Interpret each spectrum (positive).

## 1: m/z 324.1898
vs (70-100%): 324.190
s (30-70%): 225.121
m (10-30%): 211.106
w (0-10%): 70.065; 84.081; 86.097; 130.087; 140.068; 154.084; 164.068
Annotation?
C14H27N3NaO4+; most likely C14H27N3O4 as [M+Na]+. No structure assigned. Elutes at 2.2 min.
Candidates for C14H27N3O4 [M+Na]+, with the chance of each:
Leu-Ala-Val, CC(C)CC(N)C(=O)NC(C)C(=O)NC(C(=O)O)C(C)C: 0.08
Ile-Ala-Val, CCC(C)C(N)C(=O)NC(C)C(=O)NC(C(=O)O)C(C)C: 0.07
Ala-Leu-Val, CC(C)CC(NC(=O)C(C)N)C(=O)NC(C(=O)O)C(C)C: 0.06
Ala-Ile-Val, CCC(C)C(NC(=O)C(C)N)C(=O)NC(C(=O)O)C(C)C: 0.05
not listed: 0.74
Peaks:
324.190: precursor
225.121: C9H18N2NaO3+
211.106: C8H16N2NaO3+
164.068: C7H11NNaO2+
154.084: C6H13NNaO2+
140.068: C5H11NNaO2+
130.087: C6H12NO2+
86.097: C5H12N+
84.081: C5H10N+
70.065: C4H8N+

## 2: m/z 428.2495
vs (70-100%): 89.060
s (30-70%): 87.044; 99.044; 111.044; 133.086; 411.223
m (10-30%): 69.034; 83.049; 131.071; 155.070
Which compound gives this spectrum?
C18H38NO10+; most likely C18H34O10 as [M+NH4]+. No structure assigned. Elutes at 2.4 min.
Peaks:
411.223: C18H35O10+
155.070: C8H11O3+
133.086: C6H13O3+
131.071: C6H11O3+
111.044: C6H7O2+
99.044: C5H7O2+
89.060: C4H9O2+
87.044: C4H7O2+
83.049: C5H7O+
69.034: C4H5O+

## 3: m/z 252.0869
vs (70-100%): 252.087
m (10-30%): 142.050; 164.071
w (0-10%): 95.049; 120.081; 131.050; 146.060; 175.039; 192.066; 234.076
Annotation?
The ion is C12H14NO5+. Elutes at 2.4 min.
Peaks:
252.087: precursor
234.076: C12H12NO4+
192.066: C10H10NO3+
175.039: C10H7O3+
164.071: C9H10NO2+
146.060: C9H8NO+
142.050: C6H8NO3+
131.050: C9H7O+
120.081: C8H10N+
95.049: C6H7O+

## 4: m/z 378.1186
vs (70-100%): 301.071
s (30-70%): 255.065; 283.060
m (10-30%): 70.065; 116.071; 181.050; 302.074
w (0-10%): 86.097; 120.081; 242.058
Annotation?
C18H20NO8+; most likely C18H16O8 as [M+NH4]+. No structure assigned. Elutes at 2.4 min.
Peaks:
301.071: C16H13O6+
283.060: C16H11O5+
255.065: C15H11O4+
181.050: C9H9O4+

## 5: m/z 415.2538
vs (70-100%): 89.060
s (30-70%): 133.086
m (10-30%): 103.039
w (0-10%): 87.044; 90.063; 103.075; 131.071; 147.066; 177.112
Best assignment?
Tentative: Nonaethylene glycol (C18H38O10, [M+H]+), OCCOCCOCCOCCOCCOCCOCCOCCOCCO, or a close isomer. Belongs to Organooxygen compounds. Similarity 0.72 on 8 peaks. Elutes at 2.5 min.
Peaks:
177.112: C8H17O4+
133.086: C6H13O3+
131.071: C6H11O3+
89.060: C4H9O2+
87.044: C4H7O2+

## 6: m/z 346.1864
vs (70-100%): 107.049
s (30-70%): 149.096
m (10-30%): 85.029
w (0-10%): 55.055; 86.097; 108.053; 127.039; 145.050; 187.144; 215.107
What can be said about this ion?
The ion is C16H28NO7+. Likely class: Fatty Acyls. Elutes at 2.5 min.
Peaks:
215.107: C14H15O2+
149.096: C10H13O+
145.050: C6H9O4+
127.039: C6H7O3+
107.049: C7H7O+
85.029: C4H5O2+
55.055: C4H7+

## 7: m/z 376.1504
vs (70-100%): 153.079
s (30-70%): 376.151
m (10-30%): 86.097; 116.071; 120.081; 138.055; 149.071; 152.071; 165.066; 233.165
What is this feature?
Best ion formula, uncertain: C18H22N3O6+. Elutes at 2.6 min.
Peaks:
376.151: precursor
165.066: C8H9N2O2+
153.079: C8H11NO2+•
152.071: C8H10NO2+
149.071: C8H9N2O+
138.055: C7H8NO2+
120.081: C8H10N+
116.071: C5H10NO2+
86.097: C5H12N+

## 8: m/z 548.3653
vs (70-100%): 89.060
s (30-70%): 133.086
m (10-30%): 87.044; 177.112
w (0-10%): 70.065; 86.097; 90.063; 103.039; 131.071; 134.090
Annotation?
C24H54NO12+; most likely C24H50O12 as [M+NH4]+. No structure assigned. Elutes at 2.7 min.
Candidates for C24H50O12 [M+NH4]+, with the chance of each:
CCOCCOCCOCCOCCOCCOCCOCCOCCOCCOCCOCCO (in silico): 0.13
not listed: 0.87
Peaks:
177.112: C8H17O4+
133.086: C6H13O3+
131.071: C6H11O3+
103.039: C4H7O3+
89.060: C4H9O2+
87.044: C4H7O2+

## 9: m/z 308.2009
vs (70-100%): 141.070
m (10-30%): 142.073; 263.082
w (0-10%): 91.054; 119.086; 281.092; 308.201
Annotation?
The ion is C21H26NO+. Likely class: Naphthalenes. Elutes at 3.5 min.
Peaks:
308.201: precursor
141.070: C11H9+
119.086: C9H11+
91.054: C7H7+

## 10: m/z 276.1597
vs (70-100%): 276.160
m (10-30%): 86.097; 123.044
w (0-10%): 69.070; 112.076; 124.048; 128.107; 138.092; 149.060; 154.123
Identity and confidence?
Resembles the [M+H]+ spectrum of Piperanine (O=C(C=CCCc1ccc2c(c1)OCO2)N1CCCCC1, m/z 288.1594); the precursor differs by -C. Formula C16H21NO3, [M+H]+. The formula is firmer than the structure. Elutes at 3.6 min.
Peaks:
276.160: precursor
154.123: C9H16NO+
149.060: C9H9O2+
138.092: C8H12NO+
128.107: C7H14NO+
123.044: C7H7O2+
112.076: C6H10NO+
86.097: C5H12N+
69.070: C5H9+

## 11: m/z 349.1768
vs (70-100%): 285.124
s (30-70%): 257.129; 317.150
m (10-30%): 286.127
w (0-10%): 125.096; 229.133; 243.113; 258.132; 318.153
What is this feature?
C18H25N2O5+; most likely C18H24N2O5 as [M+H]+. No structure assigned. Elutes at 3.7 min.
Peaks:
317.150: C17H21N2O4+
285.124: C16H17N2O3+
257.129: C15H17N2O2+
243.113: C14H15N2O2+
125.096: C8H13O+

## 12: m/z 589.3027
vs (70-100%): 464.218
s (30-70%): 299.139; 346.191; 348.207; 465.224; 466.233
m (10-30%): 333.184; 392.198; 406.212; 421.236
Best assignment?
C33H41N4O6+; most likely C33H40N4O6 as [M+H]+. No structure assigned. Elutes at 3.8 min.
Peaks:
466.233: C26H32N3O5+
464.218: C26H30N3O5+
421.236: C25H31N3O3+•
406.212: C24H28N3O3+
392.198: C23H26N3O3+
348.207: C22H26N3O+
346.191: C22H24N3O+
333.184: C21H23N3O+•
299.139: C17H19N2O3+

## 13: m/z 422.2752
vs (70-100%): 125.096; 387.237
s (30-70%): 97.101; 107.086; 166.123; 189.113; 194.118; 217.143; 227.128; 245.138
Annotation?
The ion is C20H40NO8+. Likely class: Fatty Acyls. Elutes at 3.9 min.
Peaks:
245.138: C12H21O5+
227.128: C12H19O4+
217.143: C11H21O4+
194.118: C11H16NO2+
189.113: C9H17O4+
166.123: C10H16NO+
125.096: C8H13O+
107.086: C8H11+
97.101: C7H13+

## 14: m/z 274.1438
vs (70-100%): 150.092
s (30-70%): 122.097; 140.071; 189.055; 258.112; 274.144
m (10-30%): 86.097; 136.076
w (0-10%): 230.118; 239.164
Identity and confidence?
C16H20NO3+; most likely C16H19NO3 as [M+H]+. No structure assigned. Elutes at 3.9 min.
Candidates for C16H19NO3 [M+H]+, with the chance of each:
O=C(C=CC=Cc1ccc(O)c(O)c1)N1CCCCC1: 0.48
not listed: 0.52
Peaks:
274.144: precursor
258.112: C15H16NO3+
230.118: C14H16NO2+
189.055: C11H9O3+
150.092: C9H12NO+
140.071: C7H10NO2+
136.076: C8H10NO+
122.097: C8H12N+
86.097: C5H12N+

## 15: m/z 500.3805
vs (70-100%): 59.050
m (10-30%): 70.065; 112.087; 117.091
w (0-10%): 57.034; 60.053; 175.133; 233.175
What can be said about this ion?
The ion is C24H54NO9+. Likely class: Organooxygen compounds. Elutes at 4.0 min.
Peaks:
175.133: C9H19O3+
117.091: C6H13O2+
59.050: C3H7O+
57.034: C3H5O+

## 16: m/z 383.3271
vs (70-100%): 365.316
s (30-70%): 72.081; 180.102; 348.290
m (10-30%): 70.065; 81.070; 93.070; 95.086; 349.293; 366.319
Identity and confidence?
C22H43N2O3+; most likely C22H42N2O3 as [M+H]+. No structure assigned. Elutes at 4.0 min.
Peaks:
365.316: C22H41N2O2+
348.290: C22H38NO2+
180.102: C10H14NO2+
95.086: C7H11+
93.070: C7H9+
81.070: C6H9+
72.081: C4H10N+
70.065: C4H8N+

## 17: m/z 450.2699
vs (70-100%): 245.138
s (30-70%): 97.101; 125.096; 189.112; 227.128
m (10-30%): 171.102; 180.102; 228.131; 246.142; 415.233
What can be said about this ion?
The ion is C21H40NO9+. Likely class: Glycerolipids. Elutes at 4.0 min.
Peaks:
415.233: C21H35O8+
245.138: C12H21O5+
227.128: C12H19O4+
189.112: C9H17O4+
180.102: C10H14NO2+
171.102: C9H15O3+
125.096: C8H13O+
97.101: C7H13+

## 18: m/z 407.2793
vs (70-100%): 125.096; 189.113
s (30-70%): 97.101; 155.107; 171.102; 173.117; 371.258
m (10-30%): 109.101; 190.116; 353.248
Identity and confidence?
Best ion formula, uncertain: C24H39O5+. Elutes at 4.1 min.
Peaks:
371.258: C24H35O3+
353.248: C24H33O2+
189.113: C9H17O4+
173.117: C9H17O3+
171.102: C9H15O3+
155.107: C9H15O2+
125.096: C8H13O+
109.101: C8H13+
97.101: C7H13+

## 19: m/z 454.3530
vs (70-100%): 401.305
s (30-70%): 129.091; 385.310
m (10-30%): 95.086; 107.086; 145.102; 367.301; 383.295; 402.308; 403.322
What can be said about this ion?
Best ion formula, uncertain: C26H48NO5+. Elutes at 4.1 min.
Peaks:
401.305: C26H41O3+
383.295: C26H39O2+
145.102: C11H13+
129.091: C7H13O2+
107.086: C8H11+
95.086: C7H11+

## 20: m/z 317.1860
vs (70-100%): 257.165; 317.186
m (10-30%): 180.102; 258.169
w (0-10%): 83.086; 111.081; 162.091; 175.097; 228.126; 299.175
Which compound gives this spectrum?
C18H25N2O3+; most likely C18H24N2O3 as [M+H]+. No structure assigned. Likely class: Tetrapyrroles and derivatives. Elutes at 4.1 min.
Peaks:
317.186: precursor
299.175: C18H23N2O2+
257.165: C16H21N2O+
180.102: C10H14NO2+
162.091: C10H12NO+
111.081: C7H11O+
83.086: C6H11+

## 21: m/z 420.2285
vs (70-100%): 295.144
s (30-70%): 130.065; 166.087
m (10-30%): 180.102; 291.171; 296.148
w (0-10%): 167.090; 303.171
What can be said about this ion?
Best ion formula, uncertain: C25H30N3O3+. Elutes at 4.2 min.
Peaks:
303.171: C17H23N2O3+
295.144: C18H19N2O2+
291.171: C16H23N2O3+
180.102: C10H14NO2+
166.087: C9H12NO2+
130.065: C9H8N+

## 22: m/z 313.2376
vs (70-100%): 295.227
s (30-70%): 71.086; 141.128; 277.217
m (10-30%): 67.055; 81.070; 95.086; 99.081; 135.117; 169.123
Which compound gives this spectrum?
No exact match. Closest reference: FA 18:2;O3 ([M+H-H2O]+ 311.2217), shifted by +2.0157 (+H2). That gives C18H33O4+. The scaffold is a hypothesis. Elutes at 4.2 min.
Peaks:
295.227: C18H31O3+
277.217: C18H29O2+
135.117: C10H15+
99.081: C6H11O+
95.086: C7H11+
81.070: C6H9+
71.086: C5H11+
67.055: C5H7+

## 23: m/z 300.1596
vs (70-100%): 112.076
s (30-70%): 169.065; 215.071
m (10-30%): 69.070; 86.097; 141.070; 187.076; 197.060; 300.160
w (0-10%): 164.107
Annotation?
C18H22NO3+; most likely C18H21NO3 as [M+H]+. No structure assigned. Elutes at 4.3 min.
Candidates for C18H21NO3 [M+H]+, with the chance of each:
O=C(C=CC=CC=Cc1ccc(O)c(O)c1)N1CCCCC1: 0.45
O=C(CC=CC=Cc1ccc2c(c1)OCO2)N1CCCCC1: 0.09
not listed: 0.46
Peaks:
300.160: precursor
215.071: C13H11O3+
197.060: C13H9O2+
187.076: C12H11O2+
169.065: C12H9O+
164.107: C10H14NO+
141.070: C11H9+
112.076: C6H10NO+
86.097: C5H12N+
69.070: C5H9+

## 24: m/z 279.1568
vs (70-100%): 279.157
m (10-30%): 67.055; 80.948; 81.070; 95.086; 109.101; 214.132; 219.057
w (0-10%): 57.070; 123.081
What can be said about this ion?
The ion is C14H24NaO4+. This ion alone may not settle the call. Elutes at 4.3 min.
Peaks:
279.157: precursor
123.081: C8H11O+
109.101: C8H13+
95.086: C7H11+
81.070: C6H9+
67.055: C5H7+
57.070: C4H9+

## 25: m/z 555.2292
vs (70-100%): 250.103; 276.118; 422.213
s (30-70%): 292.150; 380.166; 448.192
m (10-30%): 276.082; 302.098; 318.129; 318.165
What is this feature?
The ion is C33H32FN2O5+. Likely class: Pyrroles. Elutes at 4.4 min.
Peaks:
318.165: C22H21FN+
292.150: C20H19FN+
276.118: C19H15FN+
250.103: C17H13FN+

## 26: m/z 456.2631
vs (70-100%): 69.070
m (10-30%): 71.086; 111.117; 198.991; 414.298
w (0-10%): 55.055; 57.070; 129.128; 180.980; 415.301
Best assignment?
C20H42NO8S+; most likely C20H38O8S as [M+NH4]+. No structure assigned. Likely class: Fatty Acyls. Elutes at 4.5 min.
Peaks:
198.991: C4H7O7S+
180.980: C4H5O6S+
129.128: C8H17O+
111.117: C8H15+
71.086: C5H11+
69.070: C5H9+
57.070: C4H9+
55.055: C4H7+

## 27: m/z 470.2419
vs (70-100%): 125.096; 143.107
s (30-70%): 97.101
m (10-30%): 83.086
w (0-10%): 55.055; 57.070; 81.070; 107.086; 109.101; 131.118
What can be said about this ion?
C20H40NO9S+; most likely C20H36O9S as [M+NH4]+. No structure assigned. Elutes at 4.5 min.
Peaks:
143.107: C8H15O2+
125.096: C8H13O+
109.101: C8H13+
107.086: C8H11+
97.101: C7H13+
83.086: C6H11+
81.070: C6H9+
57.070: C4H9+
55.055: C4H7+

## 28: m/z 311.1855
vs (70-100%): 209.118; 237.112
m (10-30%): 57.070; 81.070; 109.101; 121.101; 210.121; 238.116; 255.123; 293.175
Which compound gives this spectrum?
Best ion formula, uncertain: C17H27O5+. Elutes at 4.6 min.
Peaks:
293.175: C17H25O4+
255.123: C13H19O5+
237.112: C13H17O4+
209.118: C12H17O3+
121.101: C9H13+
109.101: C8H13+
81.070: C6H9+
57.070: C4H9+

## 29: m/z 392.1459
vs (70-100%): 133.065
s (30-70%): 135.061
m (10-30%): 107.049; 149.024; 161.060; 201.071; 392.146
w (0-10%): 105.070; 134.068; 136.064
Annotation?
[M+H-H2O]+, C24H21F2NO3, O=C1C(CCC(O)c2ccc(F)cc2)C(c2ccc(O)cc2)N1c1ccc(F)cc1, Ezetimibe [level 2]. Belongs to Organoheterocyclic compounds / Lactams. Elutes at 4.6 min.
Peaks:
392.146: precursor
201.071: C13H10FO+
161.060: C10H9O2+
135.061: C9H8F+
133.065: C9H9O+
107.049: C7H7O+
105.070: C8H9+

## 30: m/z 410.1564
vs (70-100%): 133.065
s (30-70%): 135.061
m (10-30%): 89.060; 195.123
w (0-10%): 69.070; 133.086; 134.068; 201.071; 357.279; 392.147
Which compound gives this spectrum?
[M+H]+ of C24H21F2NO3. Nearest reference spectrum Ezetimibe, O=C1C(CCC(O)c2ccc(F)cc2)C(c2ccc(O)cc2)N1c1ccc(F)cc1; the fit is partial, so an isomer is as likely. (Organoheterocyclic compounds > Lactams). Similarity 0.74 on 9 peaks. Elutes at 4.6 min.
Peaks:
392.147: C24H20F2NO2+
201.071: C13H10FO+
135.061: C9H8F+
133.065: C9H9O+

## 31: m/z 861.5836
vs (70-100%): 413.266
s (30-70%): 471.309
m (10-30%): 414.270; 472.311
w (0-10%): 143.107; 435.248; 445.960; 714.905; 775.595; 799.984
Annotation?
Unassigned. Elutes at 4.7 min.

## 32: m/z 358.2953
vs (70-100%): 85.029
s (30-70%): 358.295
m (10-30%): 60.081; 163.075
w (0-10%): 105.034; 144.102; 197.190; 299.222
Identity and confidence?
Fragments are those of a acylcarnitine. Mass fits CAR 13:0, C20H39NO4, as [M+H]+. Elutes at 4.8 min.
Peaks:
358.295: precursor
299.222: C17H31O4+
197.190: C13H25O+
163.075: C10H11O2+
105.034: C7H5O+
85.029: C4H5O2+
60.081: C3H10N+

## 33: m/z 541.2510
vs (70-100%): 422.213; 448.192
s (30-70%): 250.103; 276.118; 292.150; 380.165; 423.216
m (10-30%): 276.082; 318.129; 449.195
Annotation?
The ion is C33H34FN2O4+. Likely class: Pyrroles. Elutes at 5.1 min.
Peaks:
292.150: C20H19FN+
276.118: C19H15FN+
276.082: C18H11FNO+
250.103: C17H13FN+

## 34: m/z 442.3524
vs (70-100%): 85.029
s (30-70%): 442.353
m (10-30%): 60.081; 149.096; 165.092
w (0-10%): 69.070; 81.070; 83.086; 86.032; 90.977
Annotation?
acylcarnitine; CAR 18:1;O; C25H47NO5; [M+H]+. Elutes at 5.2 min.
Peaks:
442.353: precursor
165.092: C10H13O2+
149.096: C10H13O+
85.029: C4H5O2+
83.086: C6H11+
81.070: C6H9+
69.070: C5H9+
60.081: C3H10N+

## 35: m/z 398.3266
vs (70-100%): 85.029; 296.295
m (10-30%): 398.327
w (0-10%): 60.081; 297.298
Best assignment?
acylcarnitine; CAR 16:1; C23H43NO4; [M+H]+. Double-bond position and branching are not determined. Elutes at 5.3 min.
Peaks:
398.327: precursor
296.295: C19H38NO+
85.029: C4H5O2+
60.081: C3H10N+

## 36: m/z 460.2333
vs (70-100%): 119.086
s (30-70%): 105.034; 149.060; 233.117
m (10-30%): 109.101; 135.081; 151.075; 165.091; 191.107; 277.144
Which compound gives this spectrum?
C25H34NO7+; most likely C25H30O7 as [M+NH4]+. No structure assigned. Elutes at 5.3 min.
Peaks:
277.144: C16H21O4+
233.117: C14H17O3+
191.107: C12H15O2+
165.091: C10H13O2+
151.075: C9H11O2+
149.060: C9H9O2+
135.081: C9H11O+
119.086: C9H11+
109.101: C8H13+
105.034: C7H5O+

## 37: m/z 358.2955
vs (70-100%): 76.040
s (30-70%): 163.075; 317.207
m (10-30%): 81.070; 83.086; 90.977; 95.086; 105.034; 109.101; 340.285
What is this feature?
The ion is C20H40NO4+. Likely class: Carboxylic acids and derivatives. Elutes at 5.3 min.
Peaks:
340.285: C20H38NO3+
163.075: C10H11O2+
109.101: C8H13+
105.034: C7H5O+
95.086: C7H11+
83.086: C6H11+
81.070: C6H9+
76.040: C2H6NO2+

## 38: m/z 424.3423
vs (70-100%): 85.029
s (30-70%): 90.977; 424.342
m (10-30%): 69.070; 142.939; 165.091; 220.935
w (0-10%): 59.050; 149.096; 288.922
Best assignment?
The ion is C25H46NO4+. Likely class: Fatty Acyls. Elutes at 5.4 min.
Peaks:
424.342: precursor
165.091: C10H13O2+
149.096: C10H13O+
85.029: C4H5O2+
69.070: C5H9+
59.050: C3H7O+

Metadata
Organism: Homo sapiens
Instrument: Q Exactive
Study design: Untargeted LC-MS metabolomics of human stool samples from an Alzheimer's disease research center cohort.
Material: stool
Study: U19 Stanford ADRC Samples
Accession: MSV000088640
